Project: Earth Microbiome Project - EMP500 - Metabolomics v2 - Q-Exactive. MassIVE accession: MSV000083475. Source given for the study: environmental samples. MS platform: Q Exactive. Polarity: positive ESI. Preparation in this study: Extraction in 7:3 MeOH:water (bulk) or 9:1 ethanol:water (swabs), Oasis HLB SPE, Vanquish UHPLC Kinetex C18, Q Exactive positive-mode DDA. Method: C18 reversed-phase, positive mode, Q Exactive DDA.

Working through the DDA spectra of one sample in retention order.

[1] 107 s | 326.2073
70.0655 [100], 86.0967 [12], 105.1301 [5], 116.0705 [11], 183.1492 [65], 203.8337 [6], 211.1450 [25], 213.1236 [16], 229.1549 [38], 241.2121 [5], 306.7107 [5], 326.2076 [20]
Likely formula C16H27N3O4 ([M+H]+, ion C16H28N3O4+).
Possible structures for C16H27N3O4 [M+H]+ (probability): Pro-Ile-Pro, CCC(C)C(NC(=O)C1CCCN1)C(=O)N1CCCC1C(=O)O, p=0.15 | Ile-Pro-Pro, CCC(C)C(N)C(=O)N1CCCC1C(=O)N1CCCC1C(=O)O, p=0.08 | Pro-Leu-Pro, CC(C)CC(NC(=O)C1CCCN1)C(=O)N1CCCC1C(=O)O, p=0.07 | other, p=0.70
Assigned peaks: m/z 326.2076 C16H28N3O4+ (precursor) | m/z 229.1549 C11H21N2O3+ loss of C5H7NO | m/z 213.1236 C10H17N2O3+ | m/z 211.1450 C11H19N2O2+ | m/z 183.1492 C10H19N2O+ | m/z 116.0705 C5H10NO2+ | m/z 86.0967 C5H12N+ | m/z 70.0655 C4H8N+

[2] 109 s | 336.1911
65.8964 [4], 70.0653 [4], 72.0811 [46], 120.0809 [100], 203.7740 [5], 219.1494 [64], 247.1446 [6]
Likely formula C17H25N3O4 ([M+H]+, ion C17H26N3O4+).
Possible structures for C17H25N3O4 [M+H]+ (probability): Phe-Val-Ala, CC(NC(=O)C(NC(=O)C(N)Cc1ccccc1)C(C)C)C(=O)O, p=0.45 | Phe-Ala-Val, CC(NC(=O)C(N)Cc1ccccc1)C(=O)NC(C(=O)O)C(C)C, p=0.08 | other, p=0.47
Assigned peaks: m/z 247.1446 C14H19N2O2+ loss of C3H7NO2 | m/z 219.1494 C13H19N2O+ | m/z 120.0809 C8H10N+ | m/z 72.0811 C4H10N+ | m/z 70.0653 C4H8N+

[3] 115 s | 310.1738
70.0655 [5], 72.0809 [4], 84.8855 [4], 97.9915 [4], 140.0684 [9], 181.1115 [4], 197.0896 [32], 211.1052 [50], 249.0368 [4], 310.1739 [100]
Likely formula C13H25N3O4 ([M+Na]+, ion C13H25N3NaO4+).
Possible structures for C13H25N3O4 [M+Na]+ (probability): Ile-Gly-Val, CCC(C)C(N)C(=O)NCC(=O)NC(C(=O)O)C(C)C, p=0.15 | other, p=0.85
Assigned peaks: m/z 310.1739 C13H25N3NaO4+ (precursor) | m/z 211.1052 C8H16N2NaO3+ loss of C5H9NO | m/z 197.0896 C7H14N2NaO3+ | m/z 140.0684 C5H11NNaO2+ | m/z 72.0809 C4H10N+ | m/z 70.0655 C4H8N+

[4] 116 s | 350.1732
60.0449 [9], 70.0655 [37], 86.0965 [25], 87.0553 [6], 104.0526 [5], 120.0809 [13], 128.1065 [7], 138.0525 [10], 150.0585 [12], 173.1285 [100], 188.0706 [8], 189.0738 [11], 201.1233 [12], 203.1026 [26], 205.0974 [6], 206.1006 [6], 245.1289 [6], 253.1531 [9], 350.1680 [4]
Likely formula C14H27N3O5S ([M+H]+, ion C14H28N3O5S+).
Possible structures for C14H27N3O5S [M+H]+ (probability): Ser-Ile-Met, CCC(C)C(NC(=O)C(N)CO)C(=O)NC(CCSC)C(=O)O, p=0.11 | Ser-Leu-Met, CSCCC(NC(=O)C(CC(C)C)NC(=O)C(N)CO)C(=O)O, p=0.06 | other, p=0.83
Assigned peaks: m/z 245.1289 C14H17N2O2+ | m/z 206.1006 C12H16NS+ | m/z 205.0974 C11H13N2O2+ | m/z 203.1026 C8H15N2O4+ | m/z 201.1233 C9H17N2O3+ | m/z 189.0738 C12H13S+ | m/z 188.0706 C11H10NO2+ | m/z 173.1285 C8H17N2O2+ | m/z 150.0585 C5H12NO2S+ | m/z 128.1065 C7H14NO+ | m/z 120.0809 C8H10N+ | m/z 104.0526 C4H10NS+ | m/z 87.0553 C3H7N2O+ | m/z 86.0965 C5H12N+ | m/z 70.0655 C4H8N+ | m/z 60.0449 C2H6NO+

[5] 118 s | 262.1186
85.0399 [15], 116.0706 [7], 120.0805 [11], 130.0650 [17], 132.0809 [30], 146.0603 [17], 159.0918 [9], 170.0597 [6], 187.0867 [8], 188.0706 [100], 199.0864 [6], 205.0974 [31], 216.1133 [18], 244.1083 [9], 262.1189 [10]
Ion formula C13H16N3O3+; adduct and structure open. Likely class: Carboxylic acids and derivatives.
Assigned peaks: m/z 262.1189 C13H16N3O3+ (precursor) | m/z 244.1083 C13H14N3O2+ loss of H2O | m/z 216.1133 C12H14N3O+ loss of CH2O2 | m/z 205.0974 C11H13N2O2+ loss of C2H3NO | m/z 199.0864 C12H11N2O+ loss of CH5NO2 | m/z 188.0706 C11H10NO2+ loss of C2H6N2O | m/z 187.0867 C11H11N2O+ loss of C2H5NO2 | m/z 170.0597 C11H8NO+ loss of C2H8N2O2 | m/z 159.0918 C10H11N2+ | m/z 146.0603 C9H8NO+ | m/z 132.0809 C9H10N+ | m/z 130.0650 C9H8N+ | m/z 120.0805 C8H10N+ | m/z 116.0706 C5H10NO2+ | m/z 85.0399 C3H5N2O+

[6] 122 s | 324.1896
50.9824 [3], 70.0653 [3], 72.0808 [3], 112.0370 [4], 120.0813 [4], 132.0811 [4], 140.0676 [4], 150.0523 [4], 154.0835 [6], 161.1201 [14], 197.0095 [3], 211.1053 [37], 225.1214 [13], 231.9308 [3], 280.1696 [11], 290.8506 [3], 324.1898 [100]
Likely formula C14H27N3O4 ([M+Na]+, ion C14H27N3NaO4+).
Assigned peaks: m/z 324.1898 C14H27N3NaO4+ (precursor) | m/z 225.1214 C9H18N2NaO3+ loss of C5H9NO | m/z 211.1053 C8H16N2NaO3+ | m/z 161.1201 C11H15N+• | m/z 154.0835 C6H13NNaO2+ | m/z 150.0523 C6H9NNaO2+ | m/z 140.0676 C5H11NNaO2+ | m/z 132.0811 C9H10N+ | m/z 120.0813 C8H10N+ | m/z 112.0370 C3H7NNaO2+ | m/z 72.0808 C4H10N+ | m/z 70.0653 C4H8N+

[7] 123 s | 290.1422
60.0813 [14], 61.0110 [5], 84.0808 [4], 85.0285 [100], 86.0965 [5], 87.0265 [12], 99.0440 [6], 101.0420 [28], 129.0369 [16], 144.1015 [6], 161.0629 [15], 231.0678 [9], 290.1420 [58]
Ion formula C13H24NO4S+; adduct and structure open.
Possible structures for C13H23NO4S [M+H]+ (probability): C[N+](C)(C)CC(CC(=O)[O-])OC(=O)CC1(CS)CC1 (in silico), p=0.14 | CC(=S)C(C)CC(=O)OC(CC(=O)[O-])C[N+](C)(C)C, p=0.08 | other, p=0.78
Assigned peaks: m/z 290.1420 C13H24NO4S+ (precursor) | m/z 231.0678 C10H15O4S+ loss of C3H9N | m/z 161.0629 C7H13O2S+ | m/z 144.1015 C7H14NO2+ | m/z 129.0369 C6H9OS+ | m/z 101.0420 C5H9S+ | m/z 99.0440 C5H7O2+ | m/z 87.0265 C4H7S+ | m/z 86.0965 C5H12N+ | m/z 85.0285 C4H5O2+ | m/z 84.0808 C5H10N+ | m/z 61.0110 C2H5S+ | m/z 60.0813 C3H10N+

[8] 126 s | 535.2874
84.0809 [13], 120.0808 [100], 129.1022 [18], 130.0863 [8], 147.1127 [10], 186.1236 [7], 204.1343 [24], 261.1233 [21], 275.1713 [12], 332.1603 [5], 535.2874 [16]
Likely formula C25H38N6O7 ([M+H]+, ion C25H39N6O7+). Likely class: Polypeptides.
Possible structures for C25H38N6O7 [M+H]+ (probability): CC(=O)NC(C)C(=O)NC(Cc1ccccc1)C(=O)NC(C)C(=O)NCC(=O)NC(CCCCN)C(=O)O (in silico), p=0.20 | other, p=0.80
Assigned peaks: m/z 535.2874 C25H39N6O7+ (precursor) | m/z 332.1603 C17H22N3O4+ | m/z 275.1713 C11H23N4O4+ | m/z 261.1233 C14H17N2O3+ | m/z 204.1343 C8H18N3O3+ | m/z 186.1236 C8H16N3O2+ | m/z 147.1127 C6H15N2O2+ | m/z 130.0863 C6H12NO2+ | m/z 129.1022 C6H13N2O+ | m/z 120.0808 C8H10N+ | m/z 84.0809 C5H10N+

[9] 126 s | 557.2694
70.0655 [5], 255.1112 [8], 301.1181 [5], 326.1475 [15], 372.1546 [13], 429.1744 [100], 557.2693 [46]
Likely formula C25H38N6O7 ([M+Na]+, ion C25H38N6NaO7+).
Possible structures for C25H38N6O7 [M+Na]+ (probability): CC(NC(=O)C(Cc1ccc(O)cc1)NC(=O)C1CCCN1)C(=O)NCC(=O)NC(CCCCN)C(=O)O (in silico), p=0.18 | other, p=0.82
Assigned peaks: m/z 557.2693 C25H38N6NaO7+ (precursor) | m/z 429.1744 C19H26N4NaO6+ | m/z 372.1546 C19H22N3O5+ | m/z 326.1475 C16H21N3NaO3+ | m/z 70.0655 C4H8N+

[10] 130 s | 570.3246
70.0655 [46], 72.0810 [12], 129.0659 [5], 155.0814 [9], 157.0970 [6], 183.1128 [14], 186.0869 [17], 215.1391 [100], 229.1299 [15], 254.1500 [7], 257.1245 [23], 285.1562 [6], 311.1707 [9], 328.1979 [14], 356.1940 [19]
Likely formula C25H43N7O8 ([M+H]+, ion C25H44N7O8+).
Possible structures for C25H43N7O8 [M+H]+ (probability): CC(N)C(=O)NCC(=O)NCC(=O)NC(C)C(=O)NC(C(=O)N1CCCC1C(=O)NC(C(=O)O)C(C)C)C(C)C (in silico), p=0.07 | CC(NC(=O)CN)C(=O)NCC(=O)NC(C)C(=O)NC(C(=O)N1CCCC1C(=O)NC(C(=O)O)C(C)C)C(C)C (in silico), p=0.03 | other, p=0.90
Assigned peaks: m/z 328.1979 C14H26N5O4+ | m/z 285.1562 C12H21N4O4+ | m/z 257.1245 C10H17N4O4+ | m/z 254.1500 C12H20N3O3+ | m/z 229.1299 C9H17N4O3+ | m/z 215.1391 C10H19N2O3+ | m/z 186.0869 C7H12N3O3+ | m/z 183.1128 C9H15N2O2+ | m/z 157.0970 C7H13N2O2+ | m/z 155.0814 C7H11N2O2+ | m/z 129.0659 C5H9N2O2+ | m/z 72.0810 C4H10N+ | m/z 70.0655 C4H8N+

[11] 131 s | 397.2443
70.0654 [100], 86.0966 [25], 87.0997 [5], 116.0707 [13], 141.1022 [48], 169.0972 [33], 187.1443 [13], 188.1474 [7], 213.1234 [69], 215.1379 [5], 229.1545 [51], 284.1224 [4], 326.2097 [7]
Likely formula C19H32N4O5 ([M+H]+, ion C19H33N4O5+).
Assigned peaks: m/z 229.1545 C11H21N2O3+ | m/z 213.1234 C10H17N2O3+ | m/z 187.1443 C9H19N2O2+ | m/z 169.0972 C8H13N2O2+ | m/z 141.1022 C7H13N2O+ | m/z 116.0707 C5H10NO2+ | m/z 86.0966 C5H12N+ | m/z 70.0654 C4H8N+

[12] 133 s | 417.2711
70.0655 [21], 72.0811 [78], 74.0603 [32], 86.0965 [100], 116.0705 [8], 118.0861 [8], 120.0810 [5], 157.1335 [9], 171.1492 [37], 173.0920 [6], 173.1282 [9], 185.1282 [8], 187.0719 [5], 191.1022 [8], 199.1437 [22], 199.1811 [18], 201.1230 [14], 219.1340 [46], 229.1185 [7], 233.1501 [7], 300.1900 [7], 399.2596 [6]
Likely formula C19H36N4O6 ([M+H]+, ion C19H37N4O6+).
Possible structures for C19H36N4O6 [M+H]+ (probability): CCC(C)C(NC(=O)C(NC(=O)C(N)C(C)C)C(C)C)C(=O)NC(CO)C(=O)O (in silico), p=0.08 | CC(C)CC(NC(=O)C(NC(=O)C(N)C(C)C)C(C)C)C(=O)NC(CO)C(=O)O (in silico), p=0.03 | other, p=0.89
Assigned peaks: m/z 399.2596 C19H35N4O5+ loss of H2O | m/z 233.1501 C10H21N2O4+ | m/z 229.1185 C10H17N2O4+ | m/z 219.1340 C9H19N2O4+ | m/z 201.1230 C9H17N2O3+ | m/z 199.1811 C11H23N2O+ | m/z 199.1437 C10H19N2O2+ | m/z 191.1022 C7H15N2O4+ | m/z 187.0719 C7H11N2O4+ | m/z 185.1282 C9H17N2O2+ | m/z 173.1282 C8H17N2O2+ | m/z 173.0920 C7H13N2O3+ | m/z 171.1492 C9H19N2O+ | m/z 157.1335 C8H17N2O+ | m/z 120.0810 C8H10N+ | m/z 118.0861 C5H12NO2+ | m/z 116.0705 C5H10NO2+ | m/z 86.0965 C5H12N+ | m/z 74.0603 C3H8NO+ | m/z 72.0811 C4H10N+ | m/z 70.0655 C4H8N+

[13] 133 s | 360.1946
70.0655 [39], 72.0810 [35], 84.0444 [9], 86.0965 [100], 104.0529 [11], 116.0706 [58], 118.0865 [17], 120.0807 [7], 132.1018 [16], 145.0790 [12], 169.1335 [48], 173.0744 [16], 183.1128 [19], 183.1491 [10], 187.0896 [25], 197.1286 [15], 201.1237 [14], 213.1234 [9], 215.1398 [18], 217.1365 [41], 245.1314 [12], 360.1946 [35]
Likely formula C16H29N3O4S ([M+H]+, ion C16H30N3O4S+). Likely class: Carboxylic acids and derivatives.
Possible structures for C16H29N3O4S [M+H]+ (probability): Ile-Met-Pro, CCC(C)C(N)C(=O)NC(CCSC)C(=O)N1CCCC1C(=O)O, p=0.10 | other, p=0.90
Assigned peaks: m/z 360.1946 C16H30N3O4S+ (precursor) | m/z 245.1314 C11H21N2O2S+ | m/z 217.1365 C10H21N2OS+ | m/z 215.1398 C10H19N2O3+ | m/z 213.1234 C10H17N2O3+ | m/z 201.1237 C9H17N2O3+ | m/z 197.1286 C10H17N2O2+ | m/z 187.0896 C8H15N2OS+ | m/z 183.1491 C10H19N2O+ | m/z 183.1128 C9H15N2O2+ | m/z 173.0744 C7H13N2OS+ | m/z 169.1335 C9H17N2O+ | m/z 145.0790 C6H13N2S+ | m/z 132.1018 C6H14NO2+ | m/z 120.0807 C8H10N+ | m/z 118.0865 C5H12NO2+ | m/z 116.0706 C5H10NO2+ | m/z 104.0529 C4H10NS+ | m/z 86.0965 C5H12N+ | m/z 84.0444 C4H6NO+ | m/z 72.0810 C4H10N+ | m/z 70.0655 C4H8N+

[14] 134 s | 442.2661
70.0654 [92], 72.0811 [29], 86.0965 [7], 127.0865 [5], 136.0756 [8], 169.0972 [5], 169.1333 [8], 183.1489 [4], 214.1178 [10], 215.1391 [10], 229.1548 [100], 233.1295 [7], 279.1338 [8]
Likely formula C20H35N5O6 ([M+H]+, ion C20H36N5O6+).
Possible structures for C20H35N5O6 [M+H]+ (probability): CCC(C)C(NC(=O)C1CCCN1C(=O)C(NC(=O)C(N)CC(N)=O)C(C)C)C(=O)O (in silico), p=0.10 | CC(C)CC(NC(=O)C1CCCN1C(=O)C(NC(=O)C(N)CC(N)=O)C(C)C)C(=O)O (in silico), p=0.05 | other, p=0.85
Assigned peaks: m/z 279.1338 C14H19N2O4+ | m/z 229.1548 C11H21N2O3+ | m/z 215.1391 C10H19N2O3+ | m/z 214.1178 C9H16N3O3+ | m/z 183.1489 C10H19N2O+ | m/z 169.1333 C9H17N2O+ | m/z 169.0972 C8H13N2O2+ | m/z 136.0756 C8H10NO+ | m/z 127.0865 C6H11N2O+ | m/z 86.0965 C5H12N+ | m/z 72.0811 C4H10N+ | m/z 70.0654 C4H8N+

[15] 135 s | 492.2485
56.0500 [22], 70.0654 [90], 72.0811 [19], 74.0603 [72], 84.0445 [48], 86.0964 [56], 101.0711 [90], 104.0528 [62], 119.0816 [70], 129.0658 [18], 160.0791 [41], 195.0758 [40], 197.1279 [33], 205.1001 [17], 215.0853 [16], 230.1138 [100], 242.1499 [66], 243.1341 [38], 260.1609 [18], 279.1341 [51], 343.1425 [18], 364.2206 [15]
Likely formula C20H37N5O7S ([M+H]+, ion C20H38N5O7S+).
Possible structures for C20H37N5O7S [M+H]+ (probability): CSCCC(NC(=O)C(CC(C)C)NC(=O)C(CCC(N)=O)NC(=O)C(N)C(C)O)C(=O)O (in silico), p=0.11 | CCC(C)C(NC(=O)C(CCC(N)=O)NC(=O)C(N)C(C)O)C(=O)NC(CCSC)C(=O)O (in silico), p=0.07 | other, p=0.82
Assigned peaks: m/z 343.1425 C14H23N4O4S+ | m/z 279.1341 C14H19N2O4+ | m/z 260.1609 C11H22N3O4+ | m/z 243.1341 C11H19N2O4+ | m/z 242.1499 C11H20N3O3+ | m/z 230.1138 C9H16N3O4+ | m/z 205.1001 C8H17N2O2S+ | m/z 197.1279 C10H17N2O2+ | m/z 195.0758 C9H11N2O3+ | m/z 160.0791 C7H14NOS+ | m/z 129.0658 C5H9N2O2+ | m/z 119.0816 C4H11N2O2+ | m/z 104.0528 C4H10NS+ | m/z 101.0711 C4H9N2O+ | m/z 86.0964 C5H12N+ | m/z 84.0445 C4H6NO+ | m/z 74.0603 C3H8NO+ | m/z 72.0811 C4H10N+ | m/z 70.0654 C4H8N+ | m/z 56.0500 C3H6N+

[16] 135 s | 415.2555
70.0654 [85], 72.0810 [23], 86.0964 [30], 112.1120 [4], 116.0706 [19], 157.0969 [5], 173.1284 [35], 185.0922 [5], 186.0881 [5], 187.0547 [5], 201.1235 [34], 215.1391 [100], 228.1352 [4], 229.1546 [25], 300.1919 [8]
Likely formula C19H34N4O6 ([M+H]+, ion C19H35N4O6+).
Possible structures for C19H34N4O6 [M+H]+ (probability): CCC(C)C(NC(=O)C(N)CO)C(=O)N1CCCC1C(=O)NC(C(=O)O)C(C)C (in silico), p=0.08 | CC(C)CC(NC(=O)C(N)CO)C(=O)N1CCCC1C(=O)NC(C(=O)O)C(C)C (in silico), p=0.04 | other, p=0.88
Assigned peaks: m/z 300.1919 C14H26N3O4+ | m/z 229.1546 C11H21N2O3+ | m/z 215.1391 C10H19N2O3+ | m/z 201.1235 C9H17N2O3+ | m/z 186.0881 C7H12N3O3+ | m/z 185.0922 C8H13N2O3+ | m/z 173.1284 C8H17N2O2+ | m/z 157.0969 C7H13N2O2+ | m/z 116.0706 C5H10NO2+ | m/z 112.1120 C7H14N+ | m/z 86.0964 C5H12N+ | m/z 72.0810 C4H10N+ | m/z 70.0654 C4H8N+

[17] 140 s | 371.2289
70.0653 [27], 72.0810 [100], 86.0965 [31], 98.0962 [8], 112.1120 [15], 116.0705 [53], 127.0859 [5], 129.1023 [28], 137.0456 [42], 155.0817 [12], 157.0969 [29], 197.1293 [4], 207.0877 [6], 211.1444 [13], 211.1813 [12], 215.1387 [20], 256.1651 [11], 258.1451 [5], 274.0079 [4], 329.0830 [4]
Likely formula C17H30N4O5 ([M+H]+, ion C17H31N4O5+).
Possible structures for C17H30N4O5 [M+H]+ (probability): CC(C)C(N)C(=O)NCC(=O)NC(C(=O)N1CCCC1C(=O)O)C(C)C (in silico), p=0.16 | CC(C)C(NC(=O)CN)C(=O)NC(C(=O)N1CCCC1C(=O)O)C(C)C (in silico), p=0.04 | other, p=0.80
Assigned peaks: m/z 258.1451 C11H20N3O4+ | m/z 256.1651 C12H22N3O3+ | m/z 215.1387 C10H19N2O3+ | m/z 211.1813 C12H23N2O+ | m/z 211.1444 C11H19N2O2+ | m/z 197.1293 C10H17N2O2+ | m/z 157.0969 C7H13N2O2+ | m/z 155.0817 C7H11N2O2+ | m/z 137.0456 C5H5N4O+ | m/z 129.1023 C6H13N2O+ | m/z 127.0859 C6H11N2O+ | m/z 116.0705 C5H10NO2+ | m/z 112.1120 C7H14N+ | m/z 98.0962 C6H12N+ | m/z 86.0965 C5H12N+ | m/z 72.0810 C4H10N+ | m/z 70.0653 C4H8N+

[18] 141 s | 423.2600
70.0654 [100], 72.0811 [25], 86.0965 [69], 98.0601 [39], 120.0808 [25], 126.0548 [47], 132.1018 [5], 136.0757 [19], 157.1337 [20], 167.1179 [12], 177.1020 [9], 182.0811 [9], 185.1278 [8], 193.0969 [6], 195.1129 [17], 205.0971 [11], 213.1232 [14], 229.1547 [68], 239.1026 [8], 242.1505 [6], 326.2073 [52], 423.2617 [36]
Likely formula C21H34N4O5 ([M+H]+, ion C21H35N4O5+).
Possible structures for C21H34N4O5 [M+H]+ (probability): CC(C)CC(NC(=O)C1CCCN1C(=O)C1CCCN1C(=O)C1CCCN1)C(=O)O (in silico), p=0.09 | CCC(C)C(NC(=O)C1CCCN1C(=O)C1CCCN1C(=O)C1CCCN1)C(=O)O (in silico), p=0.09 | other, p=0.82
Assigned peaks: m/z 423.2617 C21H35N4O5+ (precursor) | m/z 326.2073 C16H28N3O4+ loss of C5H7NO | m/z 242.1505 C11H20N3O3+ | m/z 239.1026 C11H15N2O4+ | m/z 229.1547 C11H21N2O3+ | m/z 213.1232 C10H17N2O3+ | m/z 205.0971 C11H13N2O2+ | m/z 195.1129 C10H15N2O2+ | m/z 193.0969 C10H13N2O2+ | m/z 185.1278 C9H17N2O2+ | m/z 182.0811 C9H12NO3+ | m/z 177.1020 C10H13N2O+ | m/z 167.1179 C9H15N2O+ | m/z 157.1337 C8H17N2O+ | m/z 136.0757 C8H10NO+ | m/z 132.1018 C6H14NO2+ | m/z 126.0548 C6H8NO2+ | m/z 120.0808 C8H10N+ | m/z 98.0601 C5H8NO+ | m/z 86.0965 C5H12N+ | m/z 72.0811 C4H10N+ | m/z 70.0654 C4H8N+

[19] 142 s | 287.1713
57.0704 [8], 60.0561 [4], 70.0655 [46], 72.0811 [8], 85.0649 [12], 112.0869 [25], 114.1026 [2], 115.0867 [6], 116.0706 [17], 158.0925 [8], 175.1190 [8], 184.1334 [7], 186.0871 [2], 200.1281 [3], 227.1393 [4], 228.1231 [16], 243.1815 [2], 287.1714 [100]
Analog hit: Arg-C5:0 | CCCCC(=O)NC(CCCNC(=N)N)C(=O)O | [M+H]+ | delta +27.9949 | +CO. (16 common, 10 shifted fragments) Ion C12H23N4O4+, neutral C12H22N4O4. The formula is firmer than the structure.
Assigned peaks: m/z 287.1714 C12H23N4O4+ (precursor) | m/z 228.1231 C11H18NO4+ loss of CH5N3 | m/z 227.1393 C11H19N2O3+ loss of CH4N2O | m/z 200.1281 C10H18NO3+ loss of C2H5N3O | m/z 186.0871 C7H12N3O3+ | m/z 184.1334 C10H18NO2+ | m/z 175.1190 C6H15N4O2+ | m/z 158.0925 C6H12N3O2+ | m/z 116.0706 C5H10NO2+ | m/z 115.0867 C5H11N2O+ | m/z 114.1026 C5H12N3+ | m/z 112.0869 C5H10N3+ | m/z 85.0649 C5H9O+ | m/z 72.0811 C4H10N+ | m/z 70.0655 C4H8N+ | m/z 57.0704 C4H9+

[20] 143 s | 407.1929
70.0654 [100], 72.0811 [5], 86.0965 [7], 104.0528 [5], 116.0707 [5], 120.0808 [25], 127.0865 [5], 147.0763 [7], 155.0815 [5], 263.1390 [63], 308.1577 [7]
Likely formula C19H26N4O6 ([M+H]+, ion C19H27N4O6+). Likely class: Polypeptides.
Possible structures for C19H26N4O6 [M+H]+ (probability): NC(CO)C(=O)NCC(=O)N1CCCC1C(=O)NC(Cc1ccccc1)C(=O)O (in silico), p=0.15 | other, p=0.85
Assigned peaks: m/z 263.1390 C14H19N2O3+ | m/z 155.0815 C7H11N2O2+ | m/z 147.0763 C5H11N2O3+ | m/z 127.0865 C6H11N2O+ | m/z 120.0808 C8H10N+ | m/z 116.0707 C5H10NO2+ | m/z 86.0965 C5H12N+ | m/z 72.0811 C4H10N+ | m/z 70.0654 C4H8N+

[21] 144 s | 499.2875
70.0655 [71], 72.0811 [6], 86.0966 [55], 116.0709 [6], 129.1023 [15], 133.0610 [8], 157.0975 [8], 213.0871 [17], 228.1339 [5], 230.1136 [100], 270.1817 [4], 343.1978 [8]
Likely formula C22H38N6O7 ([M+H]+, ion C22H39N6O7+).
Assigned peaks: m/z 343.1978 C15H27N4O5+ | m/z 270.1817 C13H24N3O3+ | m/z 230.1136 C9H16N3O4+ | m/z 228.1339 C10H18N3O3+ | m/z 213.0871 C9H13N2O4+ | m/z 157.0975 C7H13N2O2+ | m/z 133.0610 C4H9N2O3+ | m/z 129.1023 C6H13N2O+ | m/z 116.0709 C5H10NO2+ | m/z 86.0966 C5H12N+ | m/z 72.0811 C4H10N+ | m/z 70.0655 C4H8N+

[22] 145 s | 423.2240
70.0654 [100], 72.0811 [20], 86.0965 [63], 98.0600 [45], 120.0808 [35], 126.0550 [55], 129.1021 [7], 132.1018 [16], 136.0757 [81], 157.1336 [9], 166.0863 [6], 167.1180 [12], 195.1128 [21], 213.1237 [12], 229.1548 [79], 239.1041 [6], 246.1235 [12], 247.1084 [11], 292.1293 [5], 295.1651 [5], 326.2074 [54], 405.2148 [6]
Likely formula C20H30N4O6 ([M+H]+, ion C20H31N4O6+).
Assigned peaks: m/z 326.2074 C16H28N3O4+ loss of C4H3NO2 | m/z 295.1651 C15H23N2O4+ | m/z 292.1293 C14H18N3O4+ | m/z 247.1084 C13H15N2O3+ | m/z 246.1235 C13H16N3O2+ | m/z 229.1548 C11H21N2O3+ | m/z 213.1237 C10H17N2O3+ | m/z 195.1128 C10H15N2O2+ | m/z 167.1180 C9H15N2O+ | m/z 166.0863 C9H12NO2+ | m/z 157.1336 C8H17N2O+ | m/z 136.0757 C8H10NO+ | m/z 132.1018 C6H14NO2+ | m/z 129.1021 C6H13N2O+ | m/z 126.0550 C6H8NO2+ | m/z 120.0808 C8H10N+ | m/z 98.0600 C5H8NO+ | m/z 86.0965 C5H12N+ | m/z 72.0811 C4H10N+ | m/z 70.0654 C4H8N+

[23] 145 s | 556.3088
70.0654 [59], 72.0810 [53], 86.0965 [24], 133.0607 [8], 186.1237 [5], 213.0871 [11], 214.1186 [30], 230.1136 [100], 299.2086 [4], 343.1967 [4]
Likely formula C24H41N7O8 ([M+H]+, ion C24H42N7O8+).
Assigned peaks: m/z 343.1967 C15H27N4O5+ | m/z 299.2086 C14H27N4O3+ | m/z 230.1136 C9H16N3O4+ | m/z 214.1186 C9H16N3O3+ | m/z 213.0871 C9H13N2O4+ | m/z 186.1237 C8H16N3O2+ | m/z 133.0607 C4H9N2O3+ | m/z 86.0965 C5H12N+ | m/z 72.0810 C4H10N+ | m/z 70.0654 C4H8N+

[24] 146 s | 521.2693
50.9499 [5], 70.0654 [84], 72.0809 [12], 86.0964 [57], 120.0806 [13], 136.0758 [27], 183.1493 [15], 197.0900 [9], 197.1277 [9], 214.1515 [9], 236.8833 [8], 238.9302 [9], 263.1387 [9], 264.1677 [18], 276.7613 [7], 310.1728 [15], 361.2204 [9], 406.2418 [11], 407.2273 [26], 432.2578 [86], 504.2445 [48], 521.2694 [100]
Likely formula C22H38N6O7 ([M+Na]+, ion C22H38N6NaO7+). This ion alone may not settle the call.
Assigned peaks: m/z 521.2694 C22H38N6NaO7+ (precursor) | m/z 504.2445 C22H35N5NaO7+ loss of NH3 | m/z 432.2578 C20H35N5NaO4+ loss of C2H3NO3 | m/z 407.2273 C18H32N4NaO5+ | m/z 406.2418 C18H33N5NaO4+ | m/z 264.1677 C12H23N3NaO2+ | m/z 263.1387 C14H19N2O3+ | m/z 197.1277 C10H17N2O2+ | m/z 197.0900 C7H14N2NaO3+ | m/z 183.1493 C10H19N2O+ | m/z 136.0758 C8H10NO+ | m/z 120.0806 C8H10N+ | m/z 86.0964 C5H12N+ | m/z 72.0809 C4H10N+ | m/z 70.0654 C4H8N+

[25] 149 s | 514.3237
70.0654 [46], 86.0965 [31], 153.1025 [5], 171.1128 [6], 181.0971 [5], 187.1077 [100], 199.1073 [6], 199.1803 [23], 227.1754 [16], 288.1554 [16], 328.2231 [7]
Likely formula C24H43N5O7 ([M+H]+, ion C24H44N5O7+).
Assigned peaks: m/z 328.2231 C16H30N3O4+ | m/z 288.1554 C12H22N3O5+ | m/z 227.1754 C12H23N2O2+ | m/z 199.1803 C11H23N2O+ | m/z 199.1073 C9H15N2O3+ | m/z 187.1077 C8H15N2O3+ | m/z 181.0971 C9H13N2O2+ | m/z 171.1128 C8H15N2O2+ | m/z 153.1025 C8H13N2O+ | m/z 86.0965 C5H12N+ | m/z 70.0654 C4H8N+
